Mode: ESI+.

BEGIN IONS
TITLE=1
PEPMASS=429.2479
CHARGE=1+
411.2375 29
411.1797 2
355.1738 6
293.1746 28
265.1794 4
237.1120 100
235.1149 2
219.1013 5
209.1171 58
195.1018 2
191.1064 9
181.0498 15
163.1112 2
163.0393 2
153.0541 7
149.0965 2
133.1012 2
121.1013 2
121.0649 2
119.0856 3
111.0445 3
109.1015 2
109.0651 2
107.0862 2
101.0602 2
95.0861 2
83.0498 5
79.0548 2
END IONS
Composition C22H37O8+; not identified further. (p = 0.98). tR 485 s.
Peaks:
  83.0498 = C5H7O+
  153.0541 = C8H9O3+
  181.0498 = C9H9O4+
  191.1064 = C12H15O2+
  209.1171 = C12H17O3+
  219.1013 = C13H15O3+
  237.1120 = C13H17O4+ loss of C9H20O4
  293.1746 = C17H25O4+ loss of C5H12O4
  411.2375 = C22H35O7+ loss of H2O

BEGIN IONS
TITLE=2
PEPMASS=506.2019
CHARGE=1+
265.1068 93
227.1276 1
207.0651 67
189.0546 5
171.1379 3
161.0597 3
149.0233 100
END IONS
Likely formula C25H28O10 ([M+NH4]+, ion C25H32NO10+). Likely class: Carboxylic acids and derivatives. (p = 0.96). tR 490 s.
Possible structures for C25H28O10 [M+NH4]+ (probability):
  CC(O)COC(=O)c1ccc(C(=O)OCC(C)OC(=O)c2ccc(C(=O)OCC(C)O)cc2)cc1: 0.06
  CC(O)COC(=O)c1ccccc1C(=O)OCC(C)OC(=O)c1ccccc1C(=O)OCC(C)O (in silico): 0.04
  other: 0.90
Peaks:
  149.0233 = C8H5O3+
  189.0546 = C11H9O3+
  207.0651 = C11H11O4+
  265.1068 = C14H17O5+

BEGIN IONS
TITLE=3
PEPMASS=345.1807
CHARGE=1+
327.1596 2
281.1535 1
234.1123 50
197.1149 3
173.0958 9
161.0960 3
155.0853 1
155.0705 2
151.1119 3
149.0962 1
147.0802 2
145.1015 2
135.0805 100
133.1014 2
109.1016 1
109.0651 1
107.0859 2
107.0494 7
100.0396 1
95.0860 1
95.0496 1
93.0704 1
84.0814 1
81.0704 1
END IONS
Composition C19H25N2O4+; not identified further. (p = 0.97). tR 491 s.
Peaks:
  107.0494 = C7H7O+
  135.0805 = C9H11O+
  173.0958 = C12H13O+ loss of C7H12N2O3
  234.1123 = C13H16NO3+ loss of C6H9NO

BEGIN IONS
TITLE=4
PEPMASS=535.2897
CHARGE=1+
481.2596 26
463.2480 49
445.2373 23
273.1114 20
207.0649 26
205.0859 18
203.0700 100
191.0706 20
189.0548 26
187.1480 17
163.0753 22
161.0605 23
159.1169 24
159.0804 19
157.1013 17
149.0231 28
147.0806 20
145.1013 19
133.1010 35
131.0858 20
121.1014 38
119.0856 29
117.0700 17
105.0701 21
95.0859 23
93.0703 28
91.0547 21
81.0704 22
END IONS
Likely formula C29H42O9 ([M+H]+, ion C29H43O9+). (p = 0.96). tR 493 s.
Peaks:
  81.0704 = C6H9+
  91.0547 = C7H7+
  93.0703 = C7H9+
  95.0859 = C7H11+
  105.0701 = C8H9+
  117.0700 = C9H9+
  119.0856 = C9H11+
  121.1014 = C9H13+
  131.0858 = C10H11+
  133.1010 = C10H13+
  145.1013 = C11H13+
  147.0806 = C10H11O+
  149.0231 = C8H5O3+
  157.1013 = C12H13+
  159.0804 = C11H11O+
  159.1169 = C12H15+
  161.0605 = C10H9O2+
  163.0753 = C10H11O2+
  187.1480 = C14H19+
  189.0548 = C11H9O3+
  191.0706 = C11H11O3+
  203.0700 = C12H11O3+
  205.0859 = C12H13O3+
  207.0649 = C11H11O4+
  445.2373 = C29H33O4+ loss of H10O5
  463.2480 = C29H35O5+ loss of H8O4
  481.2596 = C29H37O6+ loss of 3 H2O

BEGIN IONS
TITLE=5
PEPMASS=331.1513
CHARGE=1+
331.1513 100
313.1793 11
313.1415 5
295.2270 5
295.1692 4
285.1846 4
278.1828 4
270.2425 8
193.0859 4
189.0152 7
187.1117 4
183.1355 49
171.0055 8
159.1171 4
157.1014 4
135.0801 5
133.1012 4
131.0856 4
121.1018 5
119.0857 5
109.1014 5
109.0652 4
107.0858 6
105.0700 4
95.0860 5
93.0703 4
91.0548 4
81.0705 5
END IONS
Likely formula C17H24O5 ([M+Na]+, ion C17H24NaO5+). Likely class: Benzene and substituted derivatives. (p = 0.95). tR 499 s.
Peaks:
  81.0705 = C6H9+
  91.0548 = C7H7+
  93.0703 = C7H9+
  95.0860 = C7H11+
  105.0700 = C8H9+
  107.0858 = C8H11+
  109.0652 = C7H9O+
  109.1014 = C8H13+
  119.0857 = C9H11+
  121.1018 = C9H13+
  131.0856 = C10H11+
  133.1012 = C10H13+ loss of C7H11NaO5
  135.0801 = C9H11O+ loss of C8H13NaO4
  157.1014 = C12H13+ loss of C5H11NaO5
  159.1171 = C12H15+ loss of C5H9NaO5
  183.1355 = C9H20NaO2+ loss of C8H4O3
  187.1117 = C13H15O+ loss of C4H9NaO4
  193.0859 = C11H13O3+ loss of C6H11NaO2
  313.1415 = C17H22NaO4+ loss of H2O
  331.1513 = C17H24NaO5+ (precursor)

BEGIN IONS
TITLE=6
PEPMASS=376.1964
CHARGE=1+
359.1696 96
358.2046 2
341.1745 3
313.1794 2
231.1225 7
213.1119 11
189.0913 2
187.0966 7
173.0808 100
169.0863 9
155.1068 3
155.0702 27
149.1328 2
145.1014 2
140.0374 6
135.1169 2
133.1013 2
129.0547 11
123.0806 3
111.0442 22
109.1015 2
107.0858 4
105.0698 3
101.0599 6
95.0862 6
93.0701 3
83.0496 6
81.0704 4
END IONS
Likely formula C17H26O8 ([M+NH4]+, ion C17H30NO8+). (p = 0.97). tR 500 s.
Peaks:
  83.0496 = C5H7O+
  95.0862 = C7H11+
  101.0599 = C5H9O2+
  111.0442 = C6H7O2+
  129.0547 = C6H9O3+
  155.0702 = C8H11O3+
  169.0863 = C9H13O3+
  173.0808 = C8H13O4+
  187.0966 = C9H15O4+ loss of C8H15NO4
  213.1119 = C11H17O4+ loss of C6H13NO4
  231.1225 = C11H19O5+ loss of C6H11NO3

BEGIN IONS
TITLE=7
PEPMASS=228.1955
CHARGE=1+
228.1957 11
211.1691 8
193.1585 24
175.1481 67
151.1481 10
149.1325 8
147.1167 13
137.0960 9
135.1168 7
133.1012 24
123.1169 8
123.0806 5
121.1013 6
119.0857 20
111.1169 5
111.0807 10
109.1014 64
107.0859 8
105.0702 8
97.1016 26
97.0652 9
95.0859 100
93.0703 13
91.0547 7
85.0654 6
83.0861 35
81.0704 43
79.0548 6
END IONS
Composition C13H26NO2+; not identified further. Likely class: Fatty Acyls. (p = 1.00). tR 501 s.
Peaks:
  79.0548 = C6H7+ loss of C7H19NO2
  81.0704 = C6H9+ loss of C7H17NO2
  83.0861 = C6H11+ loss of C7H15NO2
  85.0654 = C5H9O+ loss of C8H17NO
  91.0547 = C7H7+ loss of C6H19NO2
  93.0703 = C7H9+ loss of C6H17NO2
  95.0859 = C7H11+ loss of C6H15NO2
  97.0652 = C6H9O+ loss of C7H17NO
  97.1016 = C7H13+ loss of C6H13NO2
  105.0702 = C8H9+ loss of C5H17NO2
  107.0859 = C8H11+ loss of C5H15NO2
  109.1014 = C8H13+ loss of C5H13NO2
  111.0807 = C7H11O+ loss of C6H15NO
  111.1169 = C8H15+ loss of C5H11NO2
  119.0857 = C9H11+ loss of C4H15NO2
  121.1013 = C9H13+ loss of C4H13NO2
  123.0806 = C8H11O+ loss of C5H15NO
  123.1169 = C9H15+ loss of C4H11NO2
  133.1012 = C10H13+ loss of C3H13NO2
  135.1168 = C10H15+ loss of C3H11NO2
  147.1167 = C11H15+ loss of C2H11NO2
  149.1325 = C11H17+ loss of C2H9NO2
  151.1481 = C11H19+ loss of C2H7NO2
  175.1481 = C13H19+ loss of 2 H2O + NH3
  193.1585 = C13H21O+ loss of H2O + NH3
  211.1691 = C13H23O2+ loss of NH3
  228.1957 = C13H26NO2+ (precursor)

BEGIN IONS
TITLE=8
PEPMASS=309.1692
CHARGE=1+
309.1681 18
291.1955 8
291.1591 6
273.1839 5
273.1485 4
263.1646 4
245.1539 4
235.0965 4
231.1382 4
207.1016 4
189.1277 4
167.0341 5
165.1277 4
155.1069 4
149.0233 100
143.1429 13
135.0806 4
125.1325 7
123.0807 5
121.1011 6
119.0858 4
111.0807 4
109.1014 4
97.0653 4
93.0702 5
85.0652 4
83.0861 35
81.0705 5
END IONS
Composition C17H25O5+; not identified further. (p = 0.99). tR 504 s.
Peaks:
  81.0705 = C6H9+
  83.0861 = C6H11+
  93.0702 = C7H9+
  109.1014 = C8H13+
  111.0807 = C7H11O+ loss of C10H14O4
  119.0858 = C9H11+ loss of C8H14O5
  121.1011 = C9H13+ loss of C8H12O5
  123.0807 = C8H11O+ loss of C9H14O4
  125.1325 = C9H17+ loss of C8H8O5
  143.1429 = C9H19O+ loss of C8H6O4
  149.0233 = C8H5O3+ loss of C9H20O2
  155.1069 = C9H15O2+ loss of C8H10O3
  167.0341 = C8H7O4+ loss of C9H18O
  207.1016 = C12H15O3+ loss of C5H10O2
  231.1382 = C15H19O2+ loss of C2H6O3
  291.1591 = C17H23O4+ loss of H2O
  309.1681 = C17H25O5+ (precursor)

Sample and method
Source given for the study: environmental samples
Acquired on: Q Exactive
Preparation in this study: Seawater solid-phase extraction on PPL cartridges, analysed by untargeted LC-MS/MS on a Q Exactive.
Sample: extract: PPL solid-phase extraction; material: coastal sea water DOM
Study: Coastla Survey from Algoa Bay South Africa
